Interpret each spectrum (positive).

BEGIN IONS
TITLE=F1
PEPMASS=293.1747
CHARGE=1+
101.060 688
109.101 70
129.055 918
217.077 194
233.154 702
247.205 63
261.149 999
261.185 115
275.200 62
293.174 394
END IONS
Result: C17H25O4+; most likely C17H24O4 as [M+H]+. No structure assigned. (p = 0.96). tR 22.4 min.
Ranked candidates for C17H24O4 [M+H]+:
- COC(=O)CCCC(=O)c1cc(C(C)C)c(OC)cc1C, p=0.11
- methyl 5-(4-ethoxy-2,3,6-trimethylphenyl)-5-oxopentanoate, CCOc1cc(C)c(C(=O)CCCC(=O)OC)c(C)c1C, p=0.06
- something else, p=0.83
Peak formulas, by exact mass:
- 293.174 = C17H25O4+ (precursor)
- 261.149 = C16H21O3+ loss of CH4O
- 233.154 = C15H21O2+ loss of C2H4O2
- 129.055 = C6H9O3+ loss of C11H16O
- 109.101 = C8H13+ loss of C9H12O4
- 101.060 = C5H9O2+ loss of C12H16O2

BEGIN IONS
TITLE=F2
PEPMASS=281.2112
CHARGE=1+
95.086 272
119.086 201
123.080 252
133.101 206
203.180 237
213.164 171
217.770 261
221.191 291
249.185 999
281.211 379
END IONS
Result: Ion formula C17H29O3+; adduct and structure open. (p = 1.00). tR 22.5 min.
Peak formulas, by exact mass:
- 281.211 = C17H29O3+ (precursor)
- 249.185 = C16H25O2+ loss of CH4O
- 221.191 = C15H25O+ loss of C2H4O2
- 213.164 = C16H21+ loss of CH8O3
- 203.180 = C15H23+ loss of C2H6O3
- 133.101 = C10H13+ loss of C7H16O3
- 123.080 = C8H11O+ loss of C9H18O2
- 119.086 = C9H11+ loss of C8H18O3
- 95.086 = C7H11+ loss of C10H18O3

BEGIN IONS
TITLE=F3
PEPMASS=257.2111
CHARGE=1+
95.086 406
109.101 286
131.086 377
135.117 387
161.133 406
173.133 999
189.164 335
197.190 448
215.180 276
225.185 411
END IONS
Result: C15H29O3+; most likely C15H28O3 as [M+H]+. No structure assigned. (p = 0.94). tR 22.5 min.
Peak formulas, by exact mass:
- 225.185 = C14H25O2+ loss of CH4O
- 197.190 = C13H25O+ loss of C2H4O2
- 189.164 = C14H21+ loss of CH8O3
- 173.133 = C13H17+ loss of C2H12O3
- 161.133 = C12H17+ loss of C3H12O3
- 135.117 = C10H15+ loss of C5H14O3
- 131.086 = C10H11+ loss of C5H18O3
- 109.101 = C8H13+ loss of C7H16O3
- 95.086 = C7H11+ loss of C8H18O3

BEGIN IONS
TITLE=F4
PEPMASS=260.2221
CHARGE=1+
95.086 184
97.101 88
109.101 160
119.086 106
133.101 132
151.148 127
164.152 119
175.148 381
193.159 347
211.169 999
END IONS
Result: Ion formula C14H30NO3+; adduct and structure open. (p = 1.00). tR 22.6 min.
Peak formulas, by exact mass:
- 211.169 = C13H23O2+ loss of CH7NO
- 193.159 = C13H21O+ loss of CH9NO2
- 175.148 = C13H19+ loss of CH11NO3
- 151.148 = C11H19+ loss of C3H11NO3
- 133.101 = C10H13+ loss of C4H17NO3
- 119.086 = C9H11+ loss of C5H19NO3
- 109.101 = C8H13+ loss of C6H17NO3
- 97.101 = C7H13+ loss of C7H17NO3
- 95.086 = C7H11+ loss of C7H19NO3

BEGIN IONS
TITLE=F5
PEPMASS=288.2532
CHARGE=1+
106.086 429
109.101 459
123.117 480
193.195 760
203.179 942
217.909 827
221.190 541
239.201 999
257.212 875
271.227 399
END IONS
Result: Ion formula C16H34NO3+; adduct and structure open. (p = 1.00). tR 22.5 min.
Peak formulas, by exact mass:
- 271.227 = C16H31O3+ loss of NH3
- 257.212 = C15H29O3+ loss of CH5N
- 239.201 = C15H27O2+ loss of CH7NO
- 221.190 = C15H25O+ loss of CH9NO2
- 203.179 = C15H23+ loss of CH11NO3
- 193.195 = C14H25+ loss of C2H9NO3
- 123.117 = C9H15+ loss of C7H19NO3
- 109.101 = C8H13+ loss of C8H21NO3

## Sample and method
Listed for the study as a whole: Synechococcus, environmental samples
MS platform: Q Exactive HF
Preparation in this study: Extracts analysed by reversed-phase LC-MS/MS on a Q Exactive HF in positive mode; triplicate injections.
Method: positive mode LC-MS/MS, Q Exactive HF
Dataset: DOM Interlab-LCMS 2021 - Lab24
Tags: InterLab Study, DOM
